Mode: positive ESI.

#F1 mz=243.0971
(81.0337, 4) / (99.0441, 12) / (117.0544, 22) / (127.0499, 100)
C10H14N2O5, seen as [M+H]+. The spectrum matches Thymidine, Cc1cn(C2CC(O)C(CO)O2)c(=O)nc1O (MSI level 2). Class: Pyrimidine nucleosides. tR 2.8 min.
Fragment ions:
- 81.0337 = C5H5O+
- 99.0441 = C5H7O2+
- 117.0544 = C5H9O3+
- 127.0499 = C5H7N2O2+

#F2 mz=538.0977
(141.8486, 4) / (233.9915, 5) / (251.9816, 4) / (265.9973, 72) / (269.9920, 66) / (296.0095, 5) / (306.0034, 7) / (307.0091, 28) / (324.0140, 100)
Unassigned. tR 2.9 min.

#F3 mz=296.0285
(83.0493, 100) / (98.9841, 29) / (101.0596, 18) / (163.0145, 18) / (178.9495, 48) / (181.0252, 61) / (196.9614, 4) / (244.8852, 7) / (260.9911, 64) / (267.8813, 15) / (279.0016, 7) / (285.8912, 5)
Ion C5H16NO9P2+, likely [M+NH4]+ of C5H12O9P2; structure open. tR 2.9 min.
Possible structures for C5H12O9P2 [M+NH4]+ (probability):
- 3-Methyl-1,2,3,4-tetrahydroxybutane-1,3-cyclic bisphosphate, CC1(CO)OP(=O)(O)OP(=O)(O)OCC1O (42%)
- O=P(O)(O)OP(=O)(O)OCC1OCCC1O (23%)
- other (35%)
Fragment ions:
- 83.0493 = C5H7O+
- 98.9841 = H4O4P+
- 101.0596 = C5H9O2+
- 178.9495 = H5O7P2+
- 196.9614 = H7O8P2+ loss of C5H9NO
- 260.9911 = C5H11O8P2+ loss of H2O + NH3
- 279.0016 = C5H13O9P2+ loss of NH3

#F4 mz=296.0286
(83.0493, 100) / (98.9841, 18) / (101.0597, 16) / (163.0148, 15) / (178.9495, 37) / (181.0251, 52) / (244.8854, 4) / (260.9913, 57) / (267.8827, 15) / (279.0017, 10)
Ion C5H16NO9P2+, likely [M+NH4]+ of C5H12O9P2; structure open. tR 3.1 min.
Possible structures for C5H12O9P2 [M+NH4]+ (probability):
- 3-Methyl-1,2,3,4-tetrahydroxybutane-1,3-cyclic bisphosphate, CC1(CO)OP(=O)(O)OP(=O)(O)OCC1O (42%)
- O=P(O)(O)OP(=O)(O)OCC1OCCC1O (23%)
- other (35%)
Fragment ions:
- 83.0493 = C5H7O+
- 98.9841 = H4O4P+
- 101.0597 = C5H9O2+
- 178.9495 = H5O7P2+
- 260.9913 = C5H11O8P2+ loss of H2O + NH3
- 279.0017 = C5H13O9P2+ loss of NH3

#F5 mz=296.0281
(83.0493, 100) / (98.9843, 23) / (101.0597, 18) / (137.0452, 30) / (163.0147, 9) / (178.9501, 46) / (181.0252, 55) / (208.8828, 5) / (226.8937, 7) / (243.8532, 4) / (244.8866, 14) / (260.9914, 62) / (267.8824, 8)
Ion C5H16NO9P2+, likely [M+NH4]+ of C5H12O9P2; structure open. tR 3.4 min.
Possible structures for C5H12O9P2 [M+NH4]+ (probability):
- 3-Methyl-1,2,3,4-tetrahydroxybutane-1,3-cyclic bisphosphate, CC1(CO)OP(=O)(O)OP(=O)(O)OCC1O (41%)
- O=P(O)(O)OP(=O)(O)OCC1OCCC1O (23%)
- other (36%)
Fragment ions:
- 83.0493 = C5H7O+
- 98.9843 = H4O4P+
- 101.0597 = C5H9O2+
- 137.0452 = C4H9O5+
- 178.9501 = H5O7P2+
- 260.9914 = C5H11O8P2+ loss of H2O + NH3

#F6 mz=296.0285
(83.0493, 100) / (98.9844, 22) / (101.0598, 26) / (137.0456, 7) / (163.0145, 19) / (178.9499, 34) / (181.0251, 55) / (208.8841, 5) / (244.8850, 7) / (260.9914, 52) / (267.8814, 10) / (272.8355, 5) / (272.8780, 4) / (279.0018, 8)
Ion C5H16NO9P2+, likely [M+NH4]+ of C5H12O9P2; structure open. tR 3.6 min.
Possible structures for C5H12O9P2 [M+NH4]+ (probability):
- 3-Methyl-1,2,3,4-tetrahydroxybutane-1,3-cyclic bisphosphate, CC1(CO)OP(=O)(O)OP(=O)(O)OCC1O (42%)
- O=P(O)(O)OP(=O)(O)OCC1OCCC1O (23%)
- other (35%)
Fragment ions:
- 83.0493 = C5H7O+
- 98.9844 = H4O4P+
- 101.0598 = C5H9O2+
- 178.9499 = H5O7P2+
- 260.9914 = C5H11O8P2+ loss of H2O + NH3
- 279.0018 = C5H13O9P2+ loss of NH3

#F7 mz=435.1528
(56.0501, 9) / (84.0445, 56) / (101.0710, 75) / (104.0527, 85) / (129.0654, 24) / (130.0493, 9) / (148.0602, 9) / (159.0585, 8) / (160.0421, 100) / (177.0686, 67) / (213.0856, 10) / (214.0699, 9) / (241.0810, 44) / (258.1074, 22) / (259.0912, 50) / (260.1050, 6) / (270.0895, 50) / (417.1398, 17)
Ion C16H27N4O8S+, likely [M+H]+ of C16H26N4O8S; structure open. tR 7.1 min.
Possible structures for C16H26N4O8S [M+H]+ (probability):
- CSCCC(NC=O)C(=O)NC(CCC(N)=O)C(=O)NC(CCC(=O)O)C(=O)O (in silico) (15%)
- other (85%)
Fragment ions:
- 56.0501 = C3H6N+
- 84.0445 = C4H6NO+
- 101.0710 = C4H9N2O+
- 104.0527 = C4H10NS+
- 129.0654 = C5H9N2O2+
- 130.0493 = C5H8NO3+
- 148.0602 = C5H10NO4+
- 159.0585 = C6H11N2OS+
- 160.0421 = C6H10NO2S+
- 177.0686 = C6H13N2O2S+
- 214.0699 = C9H12NO5+
- 241.0810 = C10H13N2O5+
- 258.1074 = C10H16N3O5+
- 259.0912 = C10H15N2O6+
- 260.1050 = C10H18N3O3S+
- 270.0895 = C11H16N3O3S+

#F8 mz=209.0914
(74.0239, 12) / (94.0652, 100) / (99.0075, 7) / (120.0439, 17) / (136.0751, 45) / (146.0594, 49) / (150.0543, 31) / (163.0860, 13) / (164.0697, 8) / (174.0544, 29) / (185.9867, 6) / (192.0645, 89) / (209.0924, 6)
Kynurenine, C10H12N2O3, [M+H]+, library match (level 2). SMILES Nc1ccccc1C(=O)CC(N)C(=O)O. Class: Organooxygen compounds. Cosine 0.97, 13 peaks. tR 7.2 min.
Fragment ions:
- 74.0239 = C2H4NO2+
- 94.0652 = C6H8N+
- 99.0075 = C4H3O3+
- 120.0439 = C7H6NO+ loss of C3H7NO2
- 136.0751 = C8H10NO+ loss of C2H3NO2
- 146.0594 = C9H8NO+ loss of CH5NO2
- 150.0543 = C8H8NO2+ loss of C2H5NO
- 163.0860 = C9H11N2O+ loss of CH2O2
- 164.0697 = C9H10NO2+ loss of CH3NO
- 174.0544 = C10H8NO2+ loss of H2O + NH3
- 192.0645 = C10H10NO3+ loss of NH3
- 209.0924 = C10H13N2O3+ (precursor)

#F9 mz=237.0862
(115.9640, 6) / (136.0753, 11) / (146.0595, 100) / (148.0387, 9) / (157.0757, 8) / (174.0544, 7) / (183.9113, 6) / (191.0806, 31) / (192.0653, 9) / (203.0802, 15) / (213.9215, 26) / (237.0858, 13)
Ion C11H13N2O4+, likely [M+H]+ of C11H12N2O4; structure open. tR 7.3 min.
Possible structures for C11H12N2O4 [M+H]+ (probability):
- O=C(O)C1CC2(OO)c3ccccc3NC2N1 (21%)
- NC(CC12OOC1Nc1ccccc12)C(=O)O (11%)
- Formylkynurenine, NC(CC(=O)c1ccccc1NC=O)C(=O)O (8%)
- O=C(O)C1CC2c3ccccc3N(O)C2(O)N1 (7%)
- 2-amino-3-[(3S)-3-hydroperoxyindol-3-yl]propanoic acid, NC(CC1(OO)C=Nc2ccccc21)C(=O)O (6%)
- other (47%)
Fragment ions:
- 136.0753 = C8H10NO+
- 146.0595 = C9H8NO+ loss of C2H5NO3
- 148.0387 = C8H6NO2+ loss of C3H7NO2
- 157.0757 = C10H9N2+ loss of CH4O4
- 174.0544 = C10H8NO2+ loss of CH5NO2
- 191.0806 = C10H11N2O2+ loss of CH2O2
- 192.0653 = C10H10NO3+ loss of CH3NO
- 237.0858 = C11H13N2O4+ (precursor)

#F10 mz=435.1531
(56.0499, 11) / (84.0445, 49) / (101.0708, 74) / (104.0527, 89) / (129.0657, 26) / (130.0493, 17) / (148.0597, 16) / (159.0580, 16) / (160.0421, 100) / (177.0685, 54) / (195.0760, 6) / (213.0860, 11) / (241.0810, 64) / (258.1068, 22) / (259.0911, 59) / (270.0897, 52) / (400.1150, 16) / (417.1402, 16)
Ion C16H27N4O8S+, likely [M+H]+ of C16H26N4O8S; structure open. tR 7.3 min.
Possible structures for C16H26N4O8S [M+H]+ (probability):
- CSCCC(NC=O)C(=O)NC(CCC(N)=O)C(=O)NC(CCC(=O)O)C(=O)O (in silico) (15%)
- other (85%)
Fragment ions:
- 56.0499 = C3H6N+
- 84.0445 = C4H6NO+
- 101.0708 = C4H9N2O+
- 104.0527 = C4H10NS+
- 129.0657 = C5H9N2O2+
- 130.0493 = C5H8NO3+
- 148.0597 = C5H10NO4+
- 159.0580 = C6H11N2OS+
- 160.0421 = C6H10NO2S+
- 177.0685 = C6H13N2O2S+
- 195.0760 = C9H11N2O3+
- 213.0860 = C9H13N2O4+
- 241.0810 = C10H13N2O5+
- 259.0911 = C10H15N2O6+
- 270.0897 = C11H16N3O3S+

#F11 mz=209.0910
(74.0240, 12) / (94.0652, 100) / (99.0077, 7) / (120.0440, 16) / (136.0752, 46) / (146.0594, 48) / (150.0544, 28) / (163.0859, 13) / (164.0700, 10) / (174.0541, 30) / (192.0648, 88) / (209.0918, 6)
Putatively Kynurenine (C10H12N2O3, [M+H]+): Nc1ccccc1C(=O)CC(N)C(=O)O. Class: Organic oxygen compounds > Organooxygen compounds. tR 7.4 min.
Fragment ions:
- 74.0240 = C2H4NO2+
- 94.0652 = C6H8N+
- 99.0077 = C4H3O3+
- 120.0440 = C7H6NO+ loss of C3H7NO2
- 136.0752 = C8H10NO+ loss of C2H3NO2
- 146.0594 = C9H8NO+ loss of CH5NO2
- 150.0544 = C8H8NO2+ loss of C2H5NO
- 163.0859 = C9H11N2O+ loss of CH2O2
- 164.0700 = C9H10NO2+ loss of CH3NO
- 174.0541 = C10H8NO2+ loss of H2O + NH3
- 192.0648 = C10H10NO3+ loss of NH3
- 209.0918 = C10H13N2O3+ (precursor)

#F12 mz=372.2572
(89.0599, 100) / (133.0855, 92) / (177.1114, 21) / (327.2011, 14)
Ion C16H38NO8+, likely [M+NH4]+ of C16H34O8; structure open. Likely class: Organooxygen compounds. tR 9.4 min.
Possible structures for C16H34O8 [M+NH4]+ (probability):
- CCOCCOCCOCCOCCOCCOCCOCCO (20%)
- other (80%)
Fragment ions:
- 89.0599 = C4H9O2+
- 133.0855 = C6H13O3+
- 177.1114 = C8H17O4+
- 327.2011 = C14H31O8+ loss of C2H7N

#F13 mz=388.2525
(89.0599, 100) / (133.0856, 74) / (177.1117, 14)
[M+NH4]+ of C16H34O9: Octaethylene glycol, OCCOCCOCCOCCOCCOCCOCCOCCO. Likely class: Organooxygen compounds. tR 9.6 min.
Possible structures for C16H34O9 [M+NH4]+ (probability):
- Octaethylene glycol, OCCOCCOCCOCCOCCOCCOCCOCCO (91%)
- other (9%)
Fragment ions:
- 89.0599 = C4H9O2+
- 133.0856 = C6H13O3+
- 177.1117 = C8H17O4+

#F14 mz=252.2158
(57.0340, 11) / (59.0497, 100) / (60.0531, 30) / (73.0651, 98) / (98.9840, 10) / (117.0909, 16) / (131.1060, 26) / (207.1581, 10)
Ion C12H30NO4+, likely [M+NH4]+ of C12H26O4; structure open. Likely class: Organooxygen compounds. tR 10.6 min.
Fragment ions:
- 57.0340 = C3H5O+
- 59.0497 = C3H7O+
- 73.0651 = C4H9O+
- 117.0909 = C6H13O2+
- 131.1060 = C7H15O2+
- 207.1581 = C10H23O4+ loss of C2H7N

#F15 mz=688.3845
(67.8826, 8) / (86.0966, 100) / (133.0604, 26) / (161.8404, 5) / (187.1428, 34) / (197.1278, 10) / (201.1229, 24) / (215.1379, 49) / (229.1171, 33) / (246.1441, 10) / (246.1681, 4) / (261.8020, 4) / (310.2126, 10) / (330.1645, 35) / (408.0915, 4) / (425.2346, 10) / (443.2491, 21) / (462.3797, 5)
Not annotated. tR 10.9 min.

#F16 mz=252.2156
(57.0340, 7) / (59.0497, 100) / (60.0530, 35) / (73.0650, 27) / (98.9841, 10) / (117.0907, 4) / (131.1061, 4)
Ion C12H30NO4+, likely [M+NH4]+ of C12H26O4; structure open. Likely class: Organooxygen compounds. tR 10.9 min.
Fragment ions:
- 57.0340 = C3H5O+
- 59.0497 = C3H7O+
- 73.0650 = C4H9O+
- 117.0907 = C6H13O2+
- 131.1061 = C7H15O2+

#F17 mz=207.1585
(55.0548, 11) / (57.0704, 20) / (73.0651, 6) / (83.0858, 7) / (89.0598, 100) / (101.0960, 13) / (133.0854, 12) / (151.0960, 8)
Composition C10H23O4+; not identified further. Likely class: Organooxygen compounds. tR 11.8 min.
Fragment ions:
- 55.0548 = C4H7+
- 57.0704 = C4H9+
- 73.0651 = C4H9O+
- 83.0858 = C6H11+
- 89.0598 = C4H9O2+
- 101.0960 = C6H13O+
- 133.0854 = C6H13O3+ loss of C4H10O
- 151.0960 = C6H15O4+ loss of C4H8

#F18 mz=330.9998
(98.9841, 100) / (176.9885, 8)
Unknown. tR 12.1 min.

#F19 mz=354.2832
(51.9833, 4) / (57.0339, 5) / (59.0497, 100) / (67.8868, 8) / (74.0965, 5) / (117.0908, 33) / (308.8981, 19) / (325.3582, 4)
Ion C17H40NO6+, likely [M+NH4]+ of C17H36O6; structure open. Likely class: Organooxygen compounds. tR 12.1 min.
Possible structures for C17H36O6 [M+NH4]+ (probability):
- CCOCC(C)OCC(C)OCC(C)OCC(C)OCC(C)O (46%)
- CCOC(C)COC(C)COC(C)COC(C)COC(C)CO (29%)
- other (25%)
Fragment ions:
- 57.0339 = C3H5O+
- 59.0497 = C3H7O+
- 117.0908 = C6H13O2+

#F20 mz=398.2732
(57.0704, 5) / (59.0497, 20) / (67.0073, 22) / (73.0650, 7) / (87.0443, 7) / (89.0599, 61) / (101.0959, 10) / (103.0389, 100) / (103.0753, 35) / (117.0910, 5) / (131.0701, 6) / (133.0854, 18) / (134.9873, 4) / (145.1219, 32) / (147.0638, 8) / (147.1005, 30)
Ion C18H40NO8+, likely [M+NH4]+ of C18H36O8; structure open. Likely class: Carboxylic acids and derivatives. tR 12.8 min.
Fragment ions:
- 57.0704 = C4H9+
- 59.0497 = C3H7O+
- 73.0650 = C4H9O+
- 87.0443 = C4H7O2+
- 89.0599 = C4H9O2+
- 101.0959 = C6H13O+
- 103.0389 = C4H7O3+
- 103.0753 = C5H11O2+
- 117.0910 = C6H13O2+
- 131.0701 = C6H11O3+
- 133.0854 = C6H13O3+
- 145.1219 = C8H17O2+
- 147.1005 = C7H15O3+

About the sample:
Sample origin: Planococcus maritimus
Mass spectrometer: Q Exactive Plus
Preparation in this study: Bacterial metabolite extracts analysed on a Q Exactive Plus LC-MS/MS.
Material: bacterial metabolite extract
Setting: Wadden Sea isolate
Study: microbeMASST submission MPI Bremen
